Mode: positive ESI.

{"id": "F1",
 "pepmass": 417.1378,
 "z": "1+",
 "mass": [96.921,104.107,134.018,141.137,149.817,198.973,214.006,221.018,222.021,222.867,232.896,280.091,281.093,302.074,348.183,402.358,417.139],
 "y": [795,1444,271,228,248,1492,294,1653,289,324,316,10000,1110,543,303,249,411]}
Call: Ion C20H22FN4O3S+; neutral C20H21FN4O3S, RDBE 12; structure open.
Fragment ions: 417.139 = precursor; 280.091 = C13H15FN3OS+ loss of C7H7NO2; 221.018 = C10H6FN2OS+ loss of C10H16N2O2; 104.107 = C5H14NO+

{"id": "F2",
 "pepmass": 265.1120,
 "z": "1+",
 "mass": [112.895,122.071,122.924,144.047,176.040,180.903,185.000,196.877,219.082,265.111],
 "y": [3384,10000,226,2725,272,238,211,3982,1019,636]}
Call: Composition C12H17N4OS+; not identified further. Confidence 1.00.
Fragment ions: 265.111 = precursor; 219.082 = C11H13N3S+•; 144.047 = C6H10NOS+ loss of C6H7N3; 122.071 = C6H8N3+ loss of C6H9NOS

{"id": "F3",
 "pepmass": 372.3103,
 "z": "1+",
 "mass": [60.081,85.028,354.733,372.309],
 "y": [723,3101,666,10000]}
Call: Composition C21H42NO4+; not identified further. Confidence 0.93.
Fragment ions: 372.309 = precursor; 85.028 = C4H5O2+; 60.081 = C3H10N+

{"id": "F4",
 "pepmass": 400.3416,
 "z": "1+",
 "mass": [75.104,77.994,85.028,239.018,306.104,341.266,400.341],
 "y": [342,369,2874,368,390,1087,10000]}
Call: Composition C23H46NO4+; not identified further. Class: Fatty Acyls. Confidence 1.00.
Fragment ions: 400.341 = precursor; 85.028 = C4H5O2+

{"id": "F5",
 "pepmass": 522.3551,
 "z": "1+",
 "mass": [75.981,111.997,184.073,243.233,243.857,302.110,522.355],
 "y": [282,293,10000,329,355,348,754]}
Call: Composition C26H53NO7P+; not identified further. Class: Glycerophospholipids. Confidence 0.99.
Fragment ions: 522.355 = precursor; 184.073 = C5H15NO4P+

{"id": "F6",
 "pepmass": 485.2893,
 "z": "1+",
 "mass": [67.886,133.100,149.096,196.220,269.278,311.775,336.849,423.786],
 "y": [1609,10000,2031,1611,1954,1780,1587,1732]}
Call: [M+H]+ of C29H40O6: CCCc1ccc(C2OC(C(O)CO)C3OC(c4ccc(CCC)cc4)OC(CCC)C3O2)cc1. Confidence 0.90.
Possible structures for C29H40O6 [M+H]+ (probability): CCCc1ccc(C2OC(C(O)CO)C3OC(c4ccc(CCC)cc4)OC(CCC)C3O2)cc1 (90%); none of these (10%)
Fragment ions: 149.096 = C10H13O+; 133.100 = C10H13+

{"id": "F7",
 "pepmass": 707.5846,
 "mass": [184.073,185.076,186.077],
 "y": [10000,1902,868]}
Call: No confident match or formula.

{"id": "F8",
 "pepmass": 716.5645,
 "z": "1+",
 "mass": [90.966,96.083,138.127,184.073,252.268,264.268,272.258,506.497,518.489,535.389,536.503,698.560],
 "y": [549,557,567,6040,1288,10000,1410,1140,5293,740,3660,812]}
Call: C40H77NO9, seen as [M+H]+: HexCer 34:1;O3. Belongs to hexosylceramide.
Fragment ions: 264.268 = C18H34N+; 252.268 = C17H34N+; 184.073 = C9H12O4+•

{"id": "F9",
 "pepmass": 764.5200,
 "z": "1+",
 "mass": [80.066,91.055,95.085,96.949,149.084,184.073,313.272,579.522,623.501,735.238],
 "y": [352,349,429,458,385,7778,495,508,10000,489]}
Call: Composition C43H75NO8P+; not identified further. Class: Glycerophospholipids. Confidence 1.00.
Fragment ions: 623.501 = C41H67O4+ loss of C2H8NO4P; 313.272 = C19H37O3+; 184.073 = C5H15NO4P+; 95.085 = C7H11+

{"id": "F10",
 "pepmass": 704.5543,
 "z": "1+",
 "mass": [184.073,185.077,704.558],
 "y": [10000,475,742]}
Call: C39H79NO7P+; most likely C39H78NO7P as [M+H]+. No structure assigned. Class: Glycerophospholipids. Confidence 0.97.
Fragment ions: 704.558 = precursor; 184.073 = C5H15NO4P+

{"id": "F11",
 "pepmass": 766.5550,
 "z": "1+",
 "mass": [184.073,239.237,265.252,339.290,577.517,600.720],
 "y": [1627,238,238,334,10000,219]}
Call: PG 34:1, C40H77O10P, [M+NH4]+; phosphatidylglycerol (or its isomer BMP) by its class-specific fragments. Sum composition; the individual chains are not resolved.
Fragment ions: 577.517 = C37H69O4+ loss of C3H12NO6P

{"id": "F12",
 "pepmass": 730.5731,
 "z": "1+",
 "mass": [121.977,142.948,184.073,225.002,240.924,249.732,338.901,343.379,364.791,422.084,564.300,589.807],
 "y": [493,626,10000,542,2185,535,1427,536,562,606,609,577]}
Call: Composition C41H81NO7P+; not identified further. Class: Glycerophospholipids. Confidence 0.95.
Fragment ions: 184.073 = C5H15NO4P+

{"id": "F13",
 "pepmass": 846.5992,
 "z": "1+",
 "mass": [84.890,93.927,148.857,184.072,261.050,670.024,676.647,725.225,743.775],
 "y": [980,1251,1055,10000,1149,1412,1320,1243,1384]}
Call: Tentative composition C49H85NO8P+. Class: Glycerophospholipids. Confidence 0.80.
Fragment ions: 676.647 = C48H84O+•; 261.050 = C10H14O6P+; 184.072 = C5H15NO4P+

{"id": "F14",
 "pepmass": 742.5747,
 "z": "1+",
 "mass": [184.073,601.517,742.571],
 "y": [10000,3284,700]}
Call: ether phosphatidylcholine; PC O-34:3; C42H80NO7P; [M+H]+. Only the total of carbons and double bonds is known.
Fragment ions: 742.571 = precursor; 601.517 = C39H69O4+ loss of C3H12NO3P; 184.073 = C5H15NO4P+

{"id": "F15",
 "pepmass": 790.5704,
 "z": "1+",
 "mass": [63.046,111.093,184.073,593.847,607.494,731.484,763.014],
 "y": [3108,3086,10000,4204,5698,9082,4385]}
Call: ether phosphatidylcholine; PC O-38:7; C46H80NO7P; [M+H]+. Sum composition; the individual chains are not resolved.
Fragment ions: 184.073 = C5H15NO4P+

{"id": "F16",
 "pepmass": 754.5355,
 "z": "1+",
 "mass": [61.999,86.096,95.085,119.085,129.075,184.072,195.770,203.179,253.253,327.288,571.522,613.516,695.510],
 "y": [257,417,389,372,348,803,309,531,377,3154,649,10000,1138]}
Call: Composition C42H77NO8P+; not identified further. Class: Glycerophospholipids. Confidence 0.99.
Fragment ions: 613.516 = C40H69O4+ loss of C2H8NO4P; 327.288 = C20H39O3+; 203.179 = C15H23+; 184.072 = C5H15NO4P+; 86.096 = C5H12N+

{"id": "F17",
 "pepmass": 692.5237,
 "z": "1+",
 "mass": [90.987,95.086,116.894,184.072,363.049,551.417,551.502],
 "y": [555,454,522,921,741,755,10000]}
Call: Composition C37H75NO8P+; not identified further. Class: Glycerophospholipids. Confidence 0.95.
Fragment ions: 551.502 = C35H67O4+ loss of C2H8NO4P; 184.072 = C5H15NO4P+; 95.086 = C7H11+

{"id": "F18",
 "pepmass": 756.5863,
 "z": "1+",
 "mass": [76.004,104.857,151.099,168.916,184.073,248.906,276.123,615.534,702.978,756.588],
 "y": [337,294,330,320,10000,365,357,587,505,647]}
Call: Formula only (level 4): ion C43H83NO7P+; adduct uncertain.
Fragment ions: 756.588 = precursor; 615.534 = C40H71O4+ loss of C3H12NO3P; 184.073 = C5H15NO4P+

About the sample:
Organism or sample type: Homo sapiens
Mass spectrometer: Thermo Q Exactive Orbitrap
Preparation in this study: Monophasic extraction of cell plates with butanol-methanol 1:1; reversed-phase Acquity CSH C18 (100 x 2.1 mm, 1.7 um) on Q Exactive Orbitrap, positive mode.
Study design: Lipidomics of CWR22res prostate cancer cells comparing empty-vector control with THEM6 overexpression. Part of a study of how THEM6 shapes lipid remodelling, especially ether lipids, in castration-resistant prostate cancer. Each line was run in three biological replicates with three injection sets.
This injection: material: prostate cancer cells; strain: CWR22res; extract: butanol-methanol 1:1; genotype: empty vector control
Data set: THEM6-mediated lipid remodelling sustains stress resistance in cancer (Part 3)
